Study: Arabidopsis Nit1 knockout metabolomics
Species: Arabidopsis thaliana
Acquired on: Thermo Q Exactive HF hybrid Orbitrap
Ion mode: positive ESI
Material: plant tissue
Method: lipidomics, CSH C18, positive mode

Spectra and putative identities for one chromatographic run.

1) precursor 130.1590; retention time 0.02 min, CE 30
strong (>30%): 130.1592 [C8H20N+ precursor] 88.1122 [C5H14N+ loss of C3H6]
medium (5-30%): 74.0966 [C4H12N+ loss of C4H8] 84.0443
weak (<5%): 86.0963
What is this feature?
Ion formula C8H20N+; adduct and structure open.

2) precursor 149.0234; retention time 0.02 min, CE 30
strong (>30%): 149.0235 [C8H5O3+ precursor]
medium (5-30%): 121.0285 [C7H5O2+ loss of CO] 121.0396
weak (<5%): 93.0335 [C6H5O+ loss of C2O2] 111.0441 123.9819
Which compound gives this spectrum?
Ion formula C8H5O3+; adduct and structure open.

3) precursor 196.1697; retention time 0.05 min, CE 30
strong (>30%): 196.1698 [C12H22NO+ precursor]
weak (<5%): 84.0445 [C4H6NO+] 81.0700 [C6H9+] 95.0857 [C7H11+]
Identity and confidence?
Ion formula C12H22NO+; adduct and structure open.

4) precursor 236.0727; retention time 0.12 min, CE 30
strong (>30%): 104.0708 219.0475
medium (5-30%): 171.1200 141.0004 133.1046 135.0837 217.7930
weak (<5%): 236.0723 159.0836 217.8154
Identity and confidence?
No annotation.

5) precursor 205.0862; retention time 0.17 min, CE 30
strong (>30%): 149.0235 [C8H5O3+ loss of C4H8]
weak (<5%): 121.0281 84.9598
What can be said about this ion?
Ion formula C12H13O3+; adduct and structure open.

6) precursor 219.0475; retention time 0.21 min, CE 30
strong (>30%): 219.0477 [C12H11O2S+ precursor] 141.0006 [C6H5O2S+ loss of C6H6] 95.0493 [C6H7O+]
medium (5-30%): 82.9451 105.0448 77.0389 [C6H5+]
weak (<5%): 90.9765 80.9479 172.9417
What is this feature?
C12H11O2S+; most likely C12H10O2S as [M+H]+. No structure assigned. Likely class: Benzene and substituted derivatives.
Ranked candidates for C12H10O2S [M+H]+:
- Diphenylsulfone, O=S(=O)(c1ccccc1)c1ccccc1 (44%)
- other (56%)

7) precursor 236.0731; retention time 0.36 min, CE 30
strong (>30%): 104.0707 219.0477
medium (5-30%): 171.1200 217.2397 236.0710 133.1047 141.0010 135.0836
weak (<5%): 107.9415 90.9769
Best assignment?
Not annotated.

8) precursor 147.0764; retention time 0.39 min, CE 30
strong (>30%): 84.0445 [C4H6NO+ loss of CH5NO2] 130.0500 [C5H8NO3+ loss of NH3]
medium (5-30%): 101.0709 [C4H9N2O+ loss of CH2O2]
weak (<5%): 147.0760 [C5H11N2O3+ precursor] 102.0547
Annotation?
C5H10N2O3, seen as [M+H]+; assigned to Glutamine, NC(=O)CCC(N)C(=O)O. Likely class: Carboxylic acids and derivatives.
Ranked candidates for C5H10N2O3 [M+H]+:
- Glutamine, NC(=O)CCC(N)C(=O)O (91%)
- other (9%)

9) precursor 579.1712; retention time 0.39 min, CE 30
strong (>30%): 287.0552 [C15H11O6+]
medium (5-30%): 85.0285 [C4H5O2+] 433.1135 [C21H21O10+] 71.0493 [C4H7O+] 129.0547 [C6H9O3+]
Identity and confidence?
C27H30O14, seen as [M+H]+. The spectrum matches Kaempferitrin, CC1OC(Oc2cc(O)c3c(=O)c(OC4OC(C)C(O)C(O)C4O)c(-c4ccc(O)cc4)oc3c2)C(O)C(O)C1O (MSI level 2). Isomers are not excluded. (Phenylpropanoids and polyketides / Flavonoids)

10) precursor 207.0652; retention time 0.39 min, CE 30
strong (>30%): 175.0392 [C10H7O3+ loss of CH4O] 207.0655 [C11H11O4+ precursor] 147.0442 [C9H7O2+ loss of C2H4O2] 119.0494 [C8H7O+ loss of C3H4O3]
medium (5-30%): 91.0544 [C7H7+] 192.0418 [C10H8O4+•] 157.0399
weak (<5%): 130.0653 179.0704 [C10H11O3+ loss of CO] 162.0552
Which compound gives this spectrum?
Ion formula C11H11O4+; adduct and structure open. Likely class: Cinnamic acids and derivatives.

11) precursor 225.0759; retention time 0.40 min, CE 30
strong (>30%): 207.0654 [C11H11O4+ loss of H2O] 175.0392 [C10H7O3+ loss of CH6O2]
medium (5-30%): 147.0442 [C9H7O2+ coumaroyl acylium] 119.0493 [C8H7O+] 192.0418 [C10H8O4+•]
weak (<5%): 91.0543 [C7H7+ benzyl/tropylium] 193.0496 179.0702 [C10H11O3+ loss of CH2O2] 157.0399 139.9145
Best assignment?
[M+H]+ of Sinapic acid (C11H12O5); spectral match. COc1cc(C=CC(=O)O)cc(OC)c1O

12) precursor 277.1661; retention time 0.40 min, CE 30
strong (>30%): 277.1662 [C14H21N4O2+ precursor] 147.0442 [C9H7O2+]
medium (5-30%): 114.1028 [C5H12N3+] 260.1397 [C14H18N3O2+ loss of NH3] 218.1179 [C13H16NO2+ loss of CH5N3] 217.1339 [C13H17N2O+ loss of CH4N2O] 115.0867 [C5H11N2O+]
weak (<5%): 131.1293 [C5H15N4+] 72.0810 [C4H10N+] 235.1443 [C13H19N2O2+ loss of CH2N2]
What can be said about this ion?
[M+H]+ of C14H20N4O2. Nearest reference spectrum Coumaroyl agmatine, NC(N)=NCCCCNC(=O)C=Cc1ccc(O)cc1; the fit is partial, so an isomer is as likely. Class: Phenylpropanoids and polyketides / Cinnamic acids and derivatives.

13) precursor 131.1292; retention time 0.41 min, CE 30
strong (>30%): 72.0810 [C4H10N+ loss of CH5N3] 114.1028 [C5H12N3+ loss of NH3]
medium (5-30%): 131.1293 [C5H15N4+ precursor] 97.0763
What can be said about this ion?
C5H14N4, seen as [M+H]+; assigned to Agmatine, N=C(N)NCCCCN. Likely class: Organonitrogen compounds.
Ranked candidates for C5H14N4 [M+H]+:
- Agmatine, N=C(N)NCCCCN (93%)
- other (7%)

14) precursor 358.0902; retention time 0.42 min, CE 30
strong (>30%): 207.0655 [C11H11O4+] 196.0373 [C10H7NNaO2+] 175.0392 [C10H7O3+] 358.0904 [C16H17NNaO7+ precursor]
medium (5-30%): 147.0443 [C9H7O2+]
weak (<5%): 119.0492 [C8H7O+]
Which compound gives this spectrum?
Ion formula C16H17NNaO7+; adduct and structure open. Another ion of the same compound would help confirm this.

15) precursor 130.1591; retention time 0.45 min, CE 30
strong (>30%): 130.1592 [C8H20N+ precursor]
medium (5-30%): 74.0966 [C4H12N+ loss of C4H8] 88.1122 [C5H14N+ loss of C3H6] 84.0445
weak (<5%): 103.0544 88.9528 126.1492
Best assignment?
Ion formula C8H20N+; adduct and structure open. Likely class: Organonitrogen compounds. Possibly formed in the source.

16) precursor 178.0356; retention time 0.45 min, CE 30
strong (>30%): 114.0372 [C5H8NS+ loss of CH4OS]
medium (5-30%): 71.9904 [C2H2NS+] 119.0527 [C5H11OS+ loss of CHNS]
weak (<5%): 178.0357 [C6H12NOS2+ precursor] 118.0687 98.0603 89.0421
Which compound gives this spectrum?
Ion formula C6H12NOS2+; adduct and structure open. Likely class: Sulfoxides.

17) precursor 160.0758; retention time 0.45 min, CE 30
strong (>30%): 160.0760 145.0524 [C9H7NO+•] 117.0574 [C8H7N+•]
medium (5-30%): 128.0496 [C9H6N+ loss of CH4O] 96.0809 129.0573 [C9H7N+•] 146.0602 [C9H8NO+ loss of CH2] 95.0493 [C6H7O+ loss of C4H3N]
weak (<5%): 132.0809 [C9H10N+ loss of CO] 142.9960
Best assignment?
Ion formula C10H10NO+; adduct and structure open.

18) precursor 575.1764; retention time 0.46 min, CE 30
strong (>30%): 207.0654 [C11H11O4+] 175.0392 [C10H7O3+]
medium (5-30%): 147.0442 [C9H7O2+] 119.0493 [C8H7O+]
weak (<5%): 127.0392 97.0286 225.0757 91.0544
Best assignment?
Ion formula C28H31O13+; adduct and structure open.

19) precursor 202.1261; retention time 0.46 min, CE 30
strong (>30%): 202.1262 [C10H20NOS+ precursor] 138.1279 [C9H16N+ loss of CH4OS]
medium (5-30%): 93.0701 [C7H9+] 121.1014 [C9H13+ loss of CH7NOS] 96.0809 [C6H10N+] 82.0652 [C5H8N+] 79.0544 [C6H7+]
weak (<5%): 81.0701 [C6H9+] 95.0856 [C7H11+] 72.0809
Identity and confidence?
C10H19NOS, seen as [M+H]+. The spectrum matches 9-methanesulfinylnonanenitrile, CS(=O)CCCCCCCCC#N (MSI level 2). Compound class: Organosulfur compounds / Sulfoxides.

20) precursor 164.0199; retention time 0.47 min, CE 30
strong (>30%): 105.0370 [C4H9OS+ loss of CHNS]
medium (5-30%): 136.0758 77.0057 [C2H5OS+ loss of C3H5NS] 164.0198 [C5H10NOS2+ precursor]
weak (<5%): 76.0216 104.0530 100.0217 71.9903 87.0263 75.0264
Identity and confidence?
Ion formula C5H10NOS2+; adduct and structure open. Likely class: Sulfoxides.
